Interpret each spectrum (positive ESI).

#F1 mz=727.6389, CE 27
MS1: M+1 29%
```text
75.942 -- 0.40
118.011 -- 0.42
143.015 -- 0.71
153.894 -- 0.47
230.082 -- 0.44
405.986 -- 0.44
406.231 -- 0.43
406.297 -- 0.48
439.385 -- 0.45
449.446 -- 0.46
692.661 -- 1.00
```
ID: No annotation. RT 871 s.

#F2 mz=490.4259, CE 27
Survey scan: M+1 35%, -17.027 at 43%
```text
165.090 -- 0.06 <C10H13O2+>
207.100 -- 1.00 <C12H15O3+>
431.386 -- 0.06 <C29H51O2+ (C2H5NO lost)>
473.396 -- 0.09
```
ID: Level 3: C31H52O3 | [M+NH4]+ | alpha-TOCHOPHERYL ACETATE or isomer | CC(=O)Oc1c(C)c(C)c2c(c1C)CCC(C)(CCCC(C)CCCC(C)CCCC(C)C)O2 Chain, branch and double-bond positions are not determined. Class: Lipids and lipid-like molecules / Prenol lipids. RT 874 s.

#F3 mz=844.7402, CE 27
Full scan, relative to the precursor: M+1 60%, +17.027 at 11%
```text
81.070 -- 0.09 <C6H9+>
95.085 -- 0.12 <C7H11+>
109.101 -- 0.07 <C8H13+>
121.101 -- 0.04 <C9H13+>
123.116 -- 0.06 <C9H15+>
211.204 -- 0.05 <C14H27O+>
263.235 -- 0.08 <C18H31O+>
545.453 -- 0.05 <C35H61O4+>
547.469 -- 1.00 <C35H63O4+>
571.469 -- 0.05 <C37H63O4+>
575.500 -- 0.07 <C37H67O4+>
599.500 -- 0.42 <C39H67O4+>
601.516 -- 0.05 <C39H69O4+>
```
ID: triacylglycerol; TG 50:4; C53H94O6; [M+NH4]+. RT 873 s.

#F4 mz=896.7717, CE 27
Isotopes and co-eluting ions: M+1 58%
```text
81.070 -- 0.08 <C6H9+>
95.085 -- 0.10 <C7H11+>
109.101 -- 0.06 <C8H13+>
121.101 -- 0.04 <C9H13+>
123.116 -- 0.05 <C9H15+>
263.235 -- 0.10 <C18H31O+>
337.271 -- 0.04 <C21H37O3+>
599.500 -- 1.00 <C39H67O4+>
```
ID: Level 3: TG 54:6 | C57H98O6 | [M+NH4]+. Sum composition; the individual chains are not resolved. RT 878 s.

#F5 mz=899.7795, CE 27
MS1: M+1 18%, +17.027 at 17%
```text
81.070 -- 0.17 <C6H9+>
83.085 -- 0.05 <C6H11+>
93.070 -- 0.06 <C7H9+>
95.085 -- 0.21 <C7H11+>
96.088 -- 0.05
97.101 -- 0.05 <C7H13+>
107.085 -- 0.05 <C8H11+>
109.101 -- 0.12 <C8H13+>
121.101 -- 0.08 <C9H13+>
123.116 -- 0.08 <C9H15+>
133.101 -- 0.04 <C10H13+>
135.116 -- 0.07 <C10H15+>
149.132 -- 0.05 <C11H17+>
161.132 -- 0.05 <C12H17+>
163.147 -- 0.04 <C12H19+>
245.225 -- 0.04 <C18H29+>
263.236 -- 0.11 <C18H31O+>
264.239 -- 0.09
599.500 -- 0.21
600.504 -- 0.63
601.509 -- 0.88 <C34H69N2O6+>
602.515 -- 1.00 <C38H68NO4+>
```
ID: The ion is C56H103N2O6+. Another ion of the same compound would help confirm this. (p = 0.94). RT 871 s.

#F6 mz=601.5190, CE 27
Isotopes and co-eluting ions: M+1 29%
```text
81.070 -- 0.26 <C6H9+>
83.085 -- 0.10 <C6H11+>
93.070 -- 0.08 <C7H9+>
95.085 -- 0.37 <C7H11+>
97.101 -- 0.10 <C7H13+>
107.085 -- 0.06 <C8H11+>
109.101 -- 0.18 <C8H13+>
111.116 -- 0.04 <C8H15+>
121.101 -- 0.13 <C9H13+>
123.116 -- 0.12 <C9H15+>
133.100 -- 0.04 <C10H13+>
135.116 -- 0.13 <C10H15+>
137.132 -- 0.05 <C10H17+>
149.132 -- 0.10 <C11H17+>
151.147 -- 0.04 <C11H19+>
163.147 -- 0.05 <C12H19+>
175.146 -- 0.04 <C13H19+>
245.224 -- 0.04 <C18H29+>
263.236 -- 0.09 <C18H31O+>
265.251 -- 0.12 <C18H33O+>
339.287 -- 0.04 <C21H39O3+>
601.515 -- 1.00 <C39H69O4+ precursor>
```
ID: Likely formula C39H70O5 ([M+H-H2O]+, ion C39H69O4+). Class: Glycerolipids. (p = 0.94). RT 877 s.

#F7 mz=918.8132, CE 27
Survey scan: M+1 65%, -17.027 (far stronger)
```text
81.070 -- 0.20 <C6H9+>
83.085 -- 0.14 <C6H11+>
95.085 -- 0.29 <C7H11+>
97.101 -- 0.14 <C7H13+>
109.101 -- 0.23 <C8H13+>
121.101 -- 0.15 <C9H13+>
123.116 -- 0.13 <C9H15+>
135.116 -- 0.14 <C10H15+>
261.219 -- 0.13 <C18H29O+>
263.236 -- 0.12 <C18H31O+>
265.251 -- 0.18 <C18H33O+>
279.230 -- 0.16 <C18H31O2+>
339.287 -- 0.18 <C21H39O3+>
477.391 -- 0.11 <C30H53O4+>
493.386 -- 0.14 <C30H53O5+>
599.500 -- 0.12
601.516 -- 0.36 <C39H69O4+>
603.531 -- 1.00 <C39H71O4+>
605.547 -- 0.68 <C39H73O4+>
617.510 -- 0.52 <C39H69O5+>
619.526 -- 0.73 <C39H71O5+>
621.542 -- 0.10 <C39H73O5+>
```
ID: Likely formula C57H104O7 ([M+NH4]+, ion C57H108NO7+). Class: Glycerolipids. (p = 0.97). RT 878 s.

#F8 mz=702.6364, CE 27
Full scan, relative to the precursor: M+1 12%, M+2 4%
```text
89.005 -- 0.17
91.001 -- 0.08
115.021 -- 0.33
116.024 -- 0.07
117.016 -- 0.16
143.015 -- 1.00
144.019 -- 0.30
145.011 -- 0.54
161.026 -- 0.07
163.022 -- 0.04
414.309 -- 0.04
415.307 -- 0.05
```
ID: Unknown. RT 870 s.

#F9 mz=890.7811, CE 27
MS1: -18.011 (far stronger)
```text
81.069 -- 0.17 <C6H9+>
83.085 -- 0.09 <C6H11+>
95.085 -- 0.22 <C7H11+>
97.101 -- 0.10 <C7H13+>
109.101 -- 0.16 <C8H13+>
121.101 -- 0.09 <C9H13+>
123.116 -- 0.09 <C9H15+>
135.116 -- 0.10 <C10H15+>
163.147 -- 0.06 <C12H19+>
243.209 -- 0.07 <C18H27+>
261.219 -- 0.07 <C18H29O+>
265.251 -- 0.12 <C18H33O+>
279.229 -- 0.11 <C18H31O2+>
313.271 -- 0.08 <C19H37O3+>
575.500 -- 0.30 <C37H67O4+>
577.515 -- 0.75 <C37H69O4+>
591.495 -- 0.29 <C37H67O5+>
593.509 -- 0.08 <C37H69O5+>
599.501 -- 0.11
603.531 -- 1.00 <C39H71O4+>
605.545 -- 0.30 <C39H73O4+>
617.510 -- 0.40 <C39H69O5+>
```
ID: Likely formula C55H100O7 ([M+NH4]+, ion C55H104NO7+). Class: Glycerolipids. (p = 0.95). RT 877 s.

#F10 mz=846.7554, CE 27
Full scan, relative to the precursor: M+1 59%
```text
81.070 -- 0.11 <C6H9+>
83.085 -- 0.05 <C6H11+>
95.085 -- 0.15 <C7H11+>
97.101 -- 0.06 <C7H13+>
109.101 -- 0.11 <C8H13+>
121.101 -- 0.07 <C9H13+>
123.116 -- 0.07 <C9H15+>
135.116 -- 0.06 <C10H15+>
149.132 -- 0.04 <C11H17+>
211.204 -- 0.06 <C14H27O+>
263.235 -- 0.09 <C18H31O+>
265.251 -- 0.07 <C18H33O+>
547.469 -- 0.68 <C35H63O4+>
549.484 -- 1.00 <C35H65O4+>
573.484 -- 0.35 <C37H65O4+>
575.500 -- 0.30 <C37H67O4+>
577.516 -- 0.06 <C37H69O4+>
601.516 -- 0.62 <C39H69O4+>
```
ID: triacylglycerol; TG 50:3; C53H96O6; [M+NH4]+. RT 881 s.

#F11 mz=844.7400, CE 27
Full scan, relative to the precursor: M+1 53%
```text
81.070 -- 0.09 <C6H9+>
95.085 -- 0.11 <C7H11+>
109.101 -- 0.08 <C8H13+>
121.101 -- 0.04 <C9H13+>
123.116 -- 0.06 <C9H15+>
211.204 -- 0.05 <C14H27O+>
263.235 -- 0.10 <C18H31O+>
545.453 -- 0.04 <C35H61O4+>
547.469 -- 1.00 <C35H63O4+>
571.469 -- 0.06 <C37H63O4+>
575.500 -- 0.08 <C37H67O4+>
599.500 -- 0.42 <C39H67O4+>
601.516 -- 0.05 <C39H69O4+>
```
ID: Lipid: TG 50:4 (C53H94O6, [M+NH4]+). RT 880 s.

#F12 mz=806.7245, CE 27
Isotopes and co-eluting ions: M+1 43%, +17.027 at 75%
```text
81.069 -- 0.13 <C6H9+>
83.085 -- 0.09 <C6H11+>
95.085 -- 0.21 <C7H11+>
97.101 -- 0.11 <C7H13+>
109.101 -- 0.14 <C8H13+>
121.100 -- 0.08 <C9H13+>
123.116 -- 0.15 <C9H15+>
135.116 -- 0.08 <C10H15+>
137.131 -- 0.08 <C10H17+>
211.204 -- 0.07 <C14H27O+>
263.235 -- 0.08 <C18H31O+>
285.240 -- 0.12 <C17H33O3+>
339.287 -- 0.10 <C21H39O3+>
507.437 -- 0.22 <C32H59O4+>
509.453 -- 1.00 <C32H61O4+>
533.453 -- 0.50 <C34H61O4+>
535.469 -- 0.25 <C34H63O4+>
547.468 -- 0.50 <C35H63O4+>
549.484 -- 0.53 <C35H65O4+>
561.484 -- 0.55 <C36H65O4+>
563.500 -- 0.08 <C36H67O4+>
575.500 -- 0.46 <C37H67O4+>
```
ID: triacylglycerol; TG 47:2; C50H92O6; [M+NH4]+. RT 874 s.

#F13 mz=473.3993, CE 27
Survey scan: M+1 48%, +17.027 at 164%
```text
97.101 -- 0.04 <C7H13+>
111.116 -- 0.04 <C8H15+>
165.090 -- 0.13 <C10H13O2+>
207.100 -- 1.00 <C12H15O3+>
431.386 -- 0.05 <C29H51O2+ (C2H2O lost)>
```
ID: Putatively alpha-TOCHOPHERYL ACETATE (C31H52O3, [M+H]+): CC(=O)Oc1c(C)c(C)c2c(c1C)CCC(C)(CCCC(C)CCCC(C)CCCC(C)C)O2 Branching and double-bond position are not determined by this spectrum. Belongs to Lipids and lipid-like molecules > Prenol lipids. RT 876 s.

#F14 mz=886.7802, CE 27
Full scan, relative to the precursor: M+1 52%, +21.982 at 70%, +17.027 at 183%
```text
81.070 -- 0.20 <C6H9+>
83.085 -- 0.06 <C6H11+>
93.069 -- 0.06 <C7H9+>
95.085 -- 0.19 <C7H11+>
97.100 -- 0.08 <C7H13+>
109.101 -- 0.14 <C8H13+>
121.100 -- 0.09 <C9H13+>
123.116 -- 0.11 <C9H15+>
135.116 -- 0.10 <C10H15+>
137.132 -- 0.08 <C10H17+>
147.116 -- 0.06 <C11H15+>
149.131 -- 0.08 <C11H17+>
263.235 -- 0.10 <C18H31O+>
586.487 -- 0.10
587.498 -- 0.34 <C38H67O4+>
588.503 -- 0.63
589.511 -- 1.00 <C38H69O4+>
599.499 -- 0.38 <C39H67O4+>
600.502 -- 0.28
601.507 -- 0.42
602.519 -- 0.11
603.522 -- 0.11
```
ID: The ion is C56H104NO6+. Class: Glycerolipids. (p = 0.97). RT 878 s.

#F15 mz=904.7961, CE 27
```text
81.069 -- 0.29 <C6H9+>
83.085 -- 0.17 <C6H11+>
95.085 -- 0.39 <C7H11+>
109.101 -- 0.38 <C8H13+>
123.116 -- 0.16 <C9H15+>
135.116 -- 0.16 <C10H15+>
147.116 -- 0.16 <C11H15+>
261.220 -- 0.18 <C18H29O+>
279.230 -- 0.20 <C18H31O2+>
327.287 -- 0.16 <C20H39O3+>
587.500 -- 0.16 <C38H67O4+>
589.515 -- 0.48 <C38H69O4+>
591.532 -- 1.00 <C38H71O4+>
599.500 -- 0.19
601.510 -- 0.30
602.510 -- 0.25 <C38H68NO4+>
605.507 -- 0.54 <C38H69O5+>
607.527 -- 0.17 <C38H71O5+>
617.508 -- 0.60 <C39H69O5+>
622.485 -- 0.32
623.489 -- 0.51 <C37H67O7+>
624.492 -- 0.37
```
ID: The ion is C56H106NO7+. Class: Glycerolipids. (p = 0.97). RT 871 s.

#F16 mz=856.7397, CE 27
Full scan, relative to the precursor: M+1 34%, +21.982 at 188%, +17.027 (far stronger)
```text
81.070 -- 0.18 <C6H9+>
95.085 -- 0.20 <C7H11+>
97.101 -- 0.06 <C7H13+>
109.101 -- 0.14 <C8H13+>
121.100 -- 0.16 <C9H13+>
123.116 -- 0.11 <C9H15+>
133.100 -- 0.07 <C10H13+>
135.116 -- 0.14 <C10H15+>
147.116 -- 0.05 <C11H15+>
149.132 -- 0.08 <C11H17+>
163.147 -- 0.06 <C12H19+>
184.072 -- 0.23
205.193 -- 0.10 <C15H25+>
261.219 -- 0.07 <C18H29O+>
263.235 -- 0.11 <C18H31O+>
337.272 -- 0.49 <C21H37O3+>
526.469 -- 0.06
559.468 -- 0.66 <C36H63O4+>
599.500 -- 1.00 <C39H67O4+>
600.505 -- 0.16
601.516 -- 0.21 <C39H69O4+>
856.744 -- 0.16 <C54H98NO6+ precursor>
```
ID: Level 3: TG 51:5 | C54H94O6 | [M+NH4]+. Sum composition; the individual chains are not resolved. RT 876 s.

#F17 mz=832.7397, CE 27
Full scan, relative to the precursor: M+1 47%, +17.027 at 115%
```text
81.070 -- 0.11 <C6H9+>
83.085 -- 0.06 <C6H11+>
95.085 -- 0.15 <C7H11+>
97.101 -- 0.06 <C7H13+>
109.101 -- 0.12 <C8H13+>
121.101 -- 0.10 <C9H13+>
123.116 -- 0.11 <C9H15+>
135.116 -- 0.08 <C10H15+>
149.132 -- 0.06 <C11H17+>
205.194 -- 0.09 <C15H25+>
239.235 -- 0.06 <C16H31O+>
263.235 -- 0.07 <C18H31O+>
313.272 -- 0.29 <C19H37O3+>
337.272 -- 0.23 <C21H37O3+>
533.453 -- 0.21 <C34H61O4+>
535.469 -- 0.60 <C34H63O4+>
559.469 -- 0.30 <C36H63O4+>
561.485 -- 0.11 <C36H65O4+>
573.484 -- 0.09 <C37H65O4+>
575.500 -- 1.00 <C37H67O4+>
577.515 -- 0.06 <C37H69O4+>
601.516 -- 0.18 <C39H69O4+>
```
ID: Lipid: TG 49:3 (C52H94O6, [M+NH4]+). RT 880 s.

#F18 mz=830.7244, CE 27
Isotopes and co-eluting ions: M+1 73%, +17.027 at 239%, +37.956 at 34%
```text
81.069 -- 0.11 <C6H9+>
83.085 -- 0.06 <C6H11+>
95.085 -- 0.14 <C7H11+>
97.101 -- 0.05 <C7H13+>
109.101 -- 0.11 <C8H13+>
121.101 -- 0.07 <C9H13+>
123.116 -- 0.09 <C9H15+>
135.116 -- 0.09 <C10H15+>
184.072 -- 0.60
208.205 -- 0.12 <C14H26N+>
221.189 -- 0.09 <C15H25O+>
263.235 -- 0.12 <C18H31O+>
311.257 -- 0.07 <C19H35O3+>
337.271 -- 0.09 <C21H37O3+>
533.453 -- 1.00 <C34H61O4+>
557.454 -- 0.07 <C36H61O4+>
559.468 -- 0.08 <C36H63O4+>
561.482 -- 0.07 <C36H65O4+>
571.468 -- 0.05 <C37H63O4+>
573.485 -- 0.29 <C37H65O4+>
575.499 -- 0.25 <C37H67O4+>
599.500 -- 0.34 <C39H67O4+>
```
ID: [M+NH4]+ of TG 49:4, C52H92O6 (rule-based lipid annotation). RT 870 s.

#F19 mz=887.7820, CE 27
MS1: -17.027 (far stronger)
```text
81.069 -- 0.21 <C6H9+>
83.085 -- 0.08 <C6H11+>
93.069 -- 0.08 <C7H9+>
95.085 -- 0.21 <C7H11+>
96.088 -- 0.08
97.100 -- 0.07 <C7H13+>
109.101 -- 0.13 <C8H13+>
121.101 -- 0.12 <C9H13+>
123.116 -- 0.09 <C9H15+>
135.116 -- 0.09 <C10H15+>
149.131 -- 0.08 <C11H17+>
264.238 -- 0.11
587.496 -- 0.20
588.502 -- 0.53
589.507 -- 1.00 <C33H69N2O6+>
590.510 -- 0.71 <C37H68NO4+>
599.498 -- 0.09
600.503 -- 0.25
601.506 -- 0.48 <C34H69N2O6+>
602.511 -- 0.43 <C38H68NO4+>
603.522 -- 0.17 <C34H71N2O6+>
604.524 -- 0.16 <C38H70NO4+>
```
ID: The ion is C55H103N2O6+. Another ion of the same compound would help confirm this. (p = 0.94). RT 871 s.

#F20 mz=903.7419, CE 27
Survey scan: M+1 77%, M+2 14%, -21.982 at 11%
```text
81.070 -- 0.02 <C6H9+>
95.085 -- 0.02 <C7H11+>
109.101 -- 0.01 <C8H13+>
121.100 -- 0.01 <C9H13+>
123.116 -- 0.01 <C9H15+>
135.116 -- 0.01 <C10H15+>
263.235 -- 0.01 <C18H31O+>
303.228 -- 0.01
599.500 -- 0.03
601.515 -- 0.11
602.512 -- 0.03
603.518 -- 0.04
604.524 -- 0.06
605.528 -- 0.06
606.531 -- 0.03
621.482 -- 0.10
623.497 -- 0.21
903.736 -- 1.00 <C57H100NaO6+ precursor>
```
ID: Likely formula C57H100O6 ([M+Na]+, ion C57H100NaO6+). Class: Glycerolipids. (p = 0.91). RT 875 s.

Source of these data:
Organism or sample type: Helicoverpa armigera
Mass spectrometer: Thermo Fusion Tribrid Orbitrap
Time: mid response (12-24 h)
Medium: artificial diet
Treatment: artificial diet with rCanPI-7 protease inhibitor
Method: positive mode
Material: whole larvae
Sample: sample source: Mid
Dataset: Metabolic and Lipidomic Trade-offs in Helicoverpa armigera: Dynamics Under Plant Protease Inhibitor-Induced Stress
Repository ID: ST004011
